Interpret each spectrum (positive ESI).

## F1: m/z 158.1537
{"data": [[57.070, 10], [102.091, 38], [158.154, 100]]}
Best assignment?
Ion C9H20NO+, likely [M+H]+ of C9H19NO; structure open. Confidence 0.93. RT 189 s.
Chance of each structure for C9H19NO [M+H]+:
0.16 N-tert-butyl-2,2-dimethylpropanamide, CC(C)(C)NC(=O)C(C)(C)C
0.06 N,N-dibutylformamide, CCCCN(C=O)CCCC
0.05 3-(tert-butylamino)pentan-2-one, CCC(NC(C)(C)C)C(C)=O
0.73 other
Peak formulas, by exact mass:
57.070 = C4H9+
102.091 = C5H12NO+ (loss of C4H8)
158.154 = precursor

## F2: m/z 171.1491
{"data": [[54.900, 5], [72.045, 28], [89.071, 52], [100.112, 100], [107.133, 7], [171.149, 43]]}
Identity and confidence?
Ion C9H19N2O+, likely [M+H]+ of C9H18N2O; structure open. Confidence 0.94. RT 192 s.
Chance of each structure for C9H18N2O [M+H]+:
0.11 2-amino-N-cyclohexylpropanamide, CC(N)C(=O)NC1CCCCC1
0.89 other
Peak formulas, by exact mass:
72.045 = C3H6NO+ (loss of C6H13N)
89.071 = C3H9N2O+ (loss of C6H10)
100.112 = C6H14N+ (loss of C3H5NO)
171.149 = precursor

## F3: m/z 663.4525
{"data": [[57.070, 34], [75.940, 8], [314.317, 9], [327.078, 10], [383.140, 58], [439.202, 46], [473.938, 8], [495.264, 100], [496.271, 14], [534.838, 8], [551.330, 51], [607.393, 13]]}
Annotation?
Not annotated. RT 227 s.

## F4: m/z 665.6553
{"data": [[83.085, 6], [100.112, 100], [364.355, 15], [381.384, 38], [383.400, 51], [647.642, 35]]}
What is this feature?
Ion C42H85N2O3+, likely [M+H]+ of C42H84N2O3; structure open. Confidence 0.98. RT 245 s.
Chance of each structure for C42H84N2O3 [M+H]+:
0.18 CCCCCCCCCCCCCCCCCC(=O)NCCCCCCNC(=O)CCCCCCCCCCC(O)CCCCCC (in silico)
0.03 CCCCCCCCCCCCCCCCCC(=O)NCCCCCCNC(=O)CC(O)CCCCCCCCCCCCCCC (in silico)
0.79 other
Peak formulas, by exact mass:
83.085 = C6H11+
100.112 = C6H14N+
364.355 = C24H46NO+
381.384 = C24H49N2O+
383.400 = C24H51N2O+
647.642 = C42H83N2O2+ (loss of H2O)

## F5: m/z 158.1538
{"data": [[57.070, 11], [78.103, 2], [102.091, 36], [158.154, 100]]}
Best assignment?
Ion C9H20NO+, likely [M+H]+ of C9H19NO; structure open. Confidence 0.93. RT 250 s.
Chance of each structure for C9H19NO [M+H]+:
0.27 N-tert-butyl-2,2-dimethylpropanamide, CC(C)(C)NC(=O)C(C)(C)C
0.08 3-(tert-butylamino)pentan-2-one, CCC(NC(C)(C)C)C(C)=O
0.05 N,N-dibutylformamide, CCCCN(C=O)CCCC
0.60 other
Peak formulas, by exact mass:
57.070 = C4H9+
102.091 = C5H12NO+ (loss of C4H8)
158.154 = precursor

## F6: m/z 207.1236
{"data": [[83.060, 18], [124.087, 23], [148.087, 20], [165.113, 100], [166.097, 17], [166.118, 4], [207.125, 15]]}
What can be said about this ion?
The ion is C10H15N4O+. Confidence 0.95. RT 343 s.
Peak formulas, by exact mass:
83.060 = C4H7N2+
124.087 = C6H10N3+ (loss of C4H5NO)
148.087 = C8H10N3+ (loss of C2H5NO)
165.113 = C8H13N4+ (loss of C2H2O)
166.097 = C8H12N3O+ (loss of C2H3N)
207.125 = precursor

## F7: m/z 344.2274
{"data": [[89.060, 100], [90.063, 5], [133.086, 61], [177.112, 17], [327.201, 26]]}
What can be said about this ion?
heptaethylene glycol, OCCOCCOCCOCCOCCOCCOCCO or a close isomer (C14H30O8, [M+NH4]+). Class: Organooxygen compounds. Confidence 0.98. RT 343 s.
Chance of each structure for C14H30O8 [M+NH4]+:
0.48 heptaethylene glycol, OCCOCCOCCOCCOCCOCCOCCO
0.52 other
Peak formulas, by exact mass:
89.060 = C4H9O2+
133.086 = C6H13O3+
177.112 = C8H17O4+
327.201 = C14H31O8+ (loss of NH3)

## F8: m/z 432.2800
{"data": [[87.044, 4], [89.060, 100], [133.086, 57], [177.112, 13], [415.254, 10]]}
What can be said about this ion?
Nonaethylene glycol, OCCOCCOCCOCCOCCOCCOCCOCCOCCO or a close isomer (C18H38O10, [M+NH4]+). Class: Organooxygen compounds. Confidence 0.94. RT 344 s.
Chance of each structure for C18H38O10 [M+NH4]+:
0.44 Nonaethylene glycol, OCCOCCOCCOCCOCCOCCOCCOCCOCCO
0.56 other
Peak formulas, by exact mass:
87.044 = C4H7O2+
89.060 = C4H9O2+
133.086 = C6H13O3+
177.112 = C8H17O4+
415.254 = C18H39O10+ (loss of NH3)

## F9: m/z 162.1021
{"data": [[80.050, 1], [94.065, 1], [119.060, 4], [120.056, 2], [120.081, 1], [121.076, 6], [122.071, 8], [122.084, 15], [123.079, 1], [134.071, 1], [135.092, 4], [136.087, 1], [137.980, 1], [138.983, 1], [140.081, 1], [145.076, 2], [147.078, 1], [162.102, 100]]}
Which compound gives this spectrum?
The ion is C9H12N3+. Confidence 1.00. RT 345 s.
Peak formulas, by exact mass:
80.050 = C5H6N+ (loss of C4H6N2)
94.065 = C6H8N+ (loss of C3H4N2)
119.060 = C7H7N2+ (loss of C2H5N)
120.056 = C6H6N3+ (loss of C3H6)
120.081 = C8H10N+ (loss of CH2N2)
121.076 = C7H9N2+ (loss of C2H3N)
122.071 = C6H8N3+ (loss of C3H4)
122.084 = C7H10N2+•
134.071 = C7H8N3+ (loss of C2H4)
135.092 = C8H11N2+ (loss of HCN)
136.087 = C7H10N3+ (loss of C2H2)
145.076 = C9H9N2+ (loss of NH3)
162.102 = precursor

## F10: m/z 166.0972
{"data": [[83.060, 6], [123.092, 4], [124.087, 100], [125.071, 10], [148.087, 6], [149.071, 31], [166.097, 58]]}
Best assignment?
The ion is C8H12N3O+. Confidence 0.99. RT 346 s.
Peak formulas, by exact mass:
83.060 = C4H7N2+ (loss of C4H5NO)
123.092 = C7H11N2+ (loss of HNCO)
124.087 = C6H10N3+ (loss of C2H2O)
125.071 = C6H9N2O+ (loss of C2H3N)
148.087 = C8H10N3+ (loss of H2O)
149.071 = C8H9N2O+ (loss of NH3)
166.097 = precursor

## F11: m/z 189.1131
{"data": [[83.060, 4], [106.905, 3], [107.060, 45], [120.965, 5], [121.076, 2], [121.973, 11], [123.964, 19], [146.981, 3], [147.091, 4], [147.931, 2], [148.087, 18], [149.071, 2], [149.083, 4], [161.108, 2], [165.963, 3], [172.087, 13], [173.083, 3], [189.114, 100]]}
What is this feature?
The ion is C10H13N4+. Confidence 1.00. RT 347 s.
Peak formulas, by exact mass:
83.060 = C4H7N2+
107.060 = C6H7N2+ (loss of C4H6N2)
121.076 = C7H9N2+ (loss of C3H4N2)
147.091 = C9H11N2+ (loss of CH2N2)
148.087 = C8H10N3+ (loss of C2H3N)
149.083 = C7H9N4+ (loss of C3H4)
172.087 = C10H10N3+ (loss of NH3)
173.083 = C9H9N4+ (loss of CH4)
189.114 = precursor

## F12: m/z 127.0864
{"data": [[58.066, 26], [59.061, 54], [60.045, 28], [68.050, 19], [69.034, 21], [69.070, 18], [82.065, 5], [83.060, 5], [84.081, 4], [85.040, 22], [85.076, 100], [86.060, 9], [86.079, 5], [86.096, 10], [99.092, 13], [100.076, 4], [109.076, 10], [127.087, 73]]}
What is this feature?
The ion is C6H11N2O+. Confidence 1.00. RT 351 s.
Peak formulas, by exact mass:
58.066 = C3H8N+ (loss of C3H3NO)
59.061 = C2H7N2+ (loss of C4H4O)
60.045 = C2H6NO+ (loss of C4H5N)
68.050 = C4H6N+ (loss of C2H5NO)
69.034 = C4H5O+ (loss of C2H6N2)
69.070 = C5H9+ (loss of CH2N2O)
82.065 = C5H8N+ (loss of CH3NO)
83.060 = C4H7N2+ (loss of C2H4O)
84.081 = C5H10N+ (loss of HNCO)
85.040 = C3H5N2O+ (loss of C3H6)
85.076 = C4H9N2+ (loss of C2H2O)
86.060 = C4H8NO+ (loss of C2H3N)
99.092 = C5H11N2+ (loss of CO)
100.076 = C5H10NO+ (loss of HCN)
109.076 = C6H9N2+ (loss of H2O)
127.087 = precursor

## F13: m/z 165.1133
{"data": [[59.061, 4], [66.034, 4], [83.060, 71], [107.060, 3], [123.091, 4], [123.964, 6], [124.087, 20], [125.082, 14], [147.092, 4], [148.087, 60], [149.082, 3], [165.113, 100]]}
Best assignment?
The ion is C8H13N4+. Confidence 1.00. RT 352 s.
Peak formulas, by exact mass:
59.061 = C2H7N2+
66.034 = C4H4N+ (loss of C4H9N3)
83.060 = C4H7N2+ (loss of C4H6N2)
107.060 = C6H7N2+ (loss of C2H6N2)
123.091 = C7H11N2+ (loss of CH2N2)
124.087 = C6H10N3+ (loss of C2H3N)
125.082 = C5H9N4+ (loss of C3H4)
148.087 = C8H10N3+ (loss of NH3)
149.082 = C7H9N4+ (loss of CH4)
165.113 = precursor

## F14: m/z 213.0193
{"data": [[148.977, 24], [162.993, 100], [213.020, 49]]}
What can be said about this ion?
Unknown. RT 353 s.

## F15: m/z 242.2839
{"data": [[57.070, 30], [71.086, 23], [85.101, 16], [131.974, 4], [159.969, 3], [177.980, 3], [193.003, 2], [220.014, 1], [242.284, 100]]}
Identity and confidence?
The ion is C16H36N+. Class: Organonitrogen compounds. Confidence 1.00. RT 359 s.
Peak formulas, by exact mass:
57.070 = C4H9+
71.086 = C5H11+
85.101 = C6H13+
242.284 = precursor

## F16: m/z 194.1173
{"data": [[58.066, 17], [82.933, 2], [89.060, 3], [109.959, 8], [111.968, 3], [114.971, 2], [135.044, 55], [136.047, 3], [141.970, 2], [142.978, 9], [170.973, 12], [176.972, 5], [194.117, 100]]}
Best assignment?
The ion is C11H16NO2+. Confidence 0.99. RT 400 s.
Chance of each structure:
0.06 4-[2-(methylamino)propyl]benzoic acid, CNC(C)Cc1ccc(C(=O)O)cc1 as [M+H]+
0.06 3,4-Methylenedioxy-N-methylamphetamine (MDMA), CNC(C)Cc1ccc2c(c1)OCO2 as [M+H]+
0.05 (4-carboxyphenyl)methyl-trimethylazanium, C[N+](C)(C)Cc1ccc(C(=O)O)cc1 as [M]+
0.83 other
Peak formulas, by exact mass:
58.066 = C3H8N+
135.044 = C8H7O2+ (loss of C3H9N)
194.117 = precursor

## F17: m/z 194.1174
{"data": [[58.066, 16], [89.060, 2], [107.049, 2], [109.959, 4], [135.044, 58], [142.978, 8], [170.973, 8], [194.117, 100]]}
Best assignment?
The ion is C11H16NO2+. Confidence 0.99. RT 431 s.
Chance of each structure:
0.06 4-[2-(methylamino)propyl]benzoic acid, CNC(C)Cc1ccc(C(=O)O)cc1 as [M+H]+
0.06 3,4-Methylenedioxy-N-methylamphetamine (MDMA), CNC(C)Cc1ccc2c(c1)OCO2 as [M+H]+
0.05 (4-carboxyphenyl)methyl-trimethylazanium, C[N+](C)(C)Cc1ccc(C(=O)O)cc1 as [M]+
0.83 other
Peak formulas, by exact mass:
58.066 = C3H8N+
107.049 = C7H7O+ (loss of C4H9NO)
135.044 = C8H7O2+ (loss of C3H9N)
194.117 = precursor

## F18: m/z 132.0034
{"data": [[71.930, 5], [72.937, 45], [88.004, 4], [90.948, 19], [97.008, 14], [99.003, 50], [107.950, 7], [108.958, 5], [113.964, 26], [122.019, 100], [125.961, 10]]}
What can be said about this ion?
No annotation. RT 480 s.

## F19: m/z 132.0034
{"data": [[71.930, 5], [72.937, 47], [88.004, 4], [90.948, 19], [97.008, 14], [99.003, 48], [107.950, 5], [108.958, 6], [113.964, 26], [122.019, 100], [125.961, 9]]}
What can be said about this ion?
Not annotated. RT 495 s.

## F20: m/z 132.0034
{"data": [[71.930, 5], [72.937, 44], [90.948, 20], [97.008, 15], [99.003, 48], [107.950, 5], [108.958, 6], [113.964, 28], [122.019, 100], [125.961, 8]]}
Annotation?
No confident match or formula. RT 511 s.

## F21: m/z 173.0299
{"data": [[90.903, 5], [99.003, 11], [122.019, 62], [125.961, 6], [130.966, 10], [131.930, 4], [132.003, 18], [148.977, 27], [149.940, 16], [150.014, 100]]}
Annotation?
Unknown. RT 559 s.

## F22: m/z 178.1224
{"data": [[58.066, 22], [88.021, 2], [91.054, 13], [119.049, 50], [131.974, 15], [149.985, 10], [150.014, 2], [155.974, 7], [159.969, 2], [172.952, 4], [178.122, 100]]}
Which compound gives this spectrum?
The ion is C11H16NO+. Confidence 0.99. RT 588 s.
Chance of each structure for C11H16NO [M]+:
0.30 (2-formylphenyl)methyl-trimethylazanium, C[N+](C)(C)Cc1ccccc1C=O
0.27 (3-formylphenyl)methyl-trimethylazanium, C[N+](C)(C)Cc1cccc(C=O)c1
0.10 trimethyl(phenacyl)azanium, C[N+](C)(C)CC(=O)c1ccccc1
0.08 (4-formylphenyl)methyl-trimethylazanium, C[N+](C)(C)Cc1ccc(C=O)cc1
0.25 other
Peak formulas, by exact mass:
58.066 = C3H8N+
91.054 = C7H7+ (loss of C4H9NO)
119.049 = C8H7O+ (loss of C3H9N)
178.122 = precursor

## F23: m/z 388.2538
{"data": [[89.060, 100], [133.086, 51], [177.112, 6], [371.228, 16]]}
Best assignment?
Octaethylene glycol, OCCOCCOCCOCCOCCOCCOCCOCCO or a close isomer (C16H34O9, [M+NH4]+). Class: Organooxygen compounds. Confidence 0.92. RT 595 s.
Chance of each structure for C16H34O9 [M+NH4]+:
0.45 Octaethylene glycol, OCCOCCOCCOCCOCCOCCOCCOCCO
0.55 other
Peak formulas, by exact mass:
89.060 = C4H9O2+
133.086 = C6H13O3+
177.112 = C8H17O4+
371.228 = C16H35O9+ (loss of NH3)

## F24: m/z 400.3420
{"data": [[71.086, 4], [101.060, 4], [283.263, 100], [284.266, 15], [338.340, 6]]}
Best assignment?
The ion is C23H46NO4+. Confidence 0.97. RT 618 s.
Peak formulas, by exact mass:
71.086 = C5H11+
101.060 = C5H9O2+
283.263 = C18H35O2+
338.340 = C22H44NO+ (loss of CH2O3)

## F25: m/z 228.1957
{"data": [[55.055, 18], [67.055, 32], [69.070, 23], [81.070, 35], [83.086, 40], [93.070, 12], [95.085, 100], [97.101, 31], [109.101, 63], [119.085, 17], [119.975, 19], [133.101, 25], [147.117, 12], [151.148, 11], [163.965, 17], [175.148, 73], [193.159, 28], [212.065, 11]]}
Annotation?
The ion is C13H26NO2+. Confidence 1.00. RT 619 s.
Peak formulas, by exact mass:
55.055 = C4H7+
67.055 = C5H7+
69.070 = C5H9+
81.070 = C6H9+
83.086 = C6H11+
93.070 = C7H9+
95.085 = C7H11+
97.101 = C7H13+
109.101 = C8H13+
119.085 = C9H11+
133.101 = C10H13+ (loss of C3H13NO2)
147.117 = C11H15+ (loss of C2H11NO2)
151.148 = C11H19+ (loss of C2H7NO2)
175.148 = C13H19+ (loss of 2 H2O + NH3)
193.159 = C13H21O+ (loss of H2O + NH3)

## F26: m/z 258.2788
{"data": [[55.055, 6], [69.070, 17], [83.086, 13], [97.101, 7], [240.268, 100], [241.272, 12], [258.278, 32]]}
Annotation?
Ion C16H36NO+, likely [M+H]+ of C16H35NO; structure open. Confidence 0.99. RT 619 s.
Chance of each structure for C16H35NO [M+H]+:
0.22 1-aminohexadecan-2-ol, CCCCCCCCCCCCCCC(O)CN
0.03 CCCCCCCCCCCCC(O)CCCN (in silico)
0.75 other
Peak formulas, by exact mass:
55.055 = C4H7+
69.070 = C5H9+
83.086 = C6H11+
97.101 = C7H13+
240.268 = C16H34N+ (loss of H2O)
258.278 = precursor

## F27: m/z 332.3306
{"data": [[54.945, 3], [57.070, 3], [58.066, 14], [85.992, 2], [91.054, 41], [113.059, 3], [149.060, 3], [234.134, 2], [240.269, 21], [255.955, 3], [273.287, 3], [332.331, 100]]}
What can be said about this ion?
Benzyl-dimethyl-tetradecylammonium, CCCCCCCCCCCCCC[N+](C)(C)Cc1ccccc1 or a close isomer (C23H42N, [M]+). Confidence 0.94. RT 620 s.
Chance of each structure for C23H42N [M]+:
0.47 Benzyl-dimethyl-tetradecylammonium, CCCCCCCCCCCCCC[N+](C)(C)Cc1ccccc1
0.53 other
Peak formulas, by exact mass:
57.070 = C4H9+
58.066 = C3H8N+
91.054 = C7H7+
240.269 = C16H34N+ (loss of C7H8)
332.331 = precursor

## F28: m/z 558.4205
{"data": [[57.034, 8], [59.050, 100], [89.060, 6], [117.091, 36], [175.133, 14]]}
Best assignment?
PPG (9), CC(O)COC(C)COC(C)COC(C)COC(C)COC(C)COC(C)COC(C)COC(C)CO or a close isomer (C27H56O10, [M+NH4]+). Confidence 0.93. RT 621 s.
Chance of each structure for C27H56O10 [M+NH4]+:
0.48 PPG (9), CC(O)COC(C)COC(C)COC(C)COC(C)COC(C)COC(C)COC(C)COC(C)CO
0.52 other
Peak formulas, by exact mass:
57.034 = C3H5O+
59.050 = C3H7O+
89.060 = C4H9O2+
117.091 = C6H13O2+
175.133 = C9H19O3+

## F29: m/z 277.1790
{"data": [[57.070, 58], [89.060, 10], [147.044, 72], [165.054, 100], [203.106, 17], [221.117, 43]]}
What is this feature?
The ion is C17H25O3+. Confidence 1.00. RT 629 s.
Peak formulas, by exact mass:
57.070 = C4H9+
147.044 = C9H7O2+
165.054 = C9H9O3+
203.106 = C13H15O2+ (loss of C4H10O)
221.117 = C13H17O3+ (loss of C4H8)

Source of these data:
Acquired on: Q Exactive
Sample metadata: run type: blank; method: Kinetex 2.6 um C18
Title: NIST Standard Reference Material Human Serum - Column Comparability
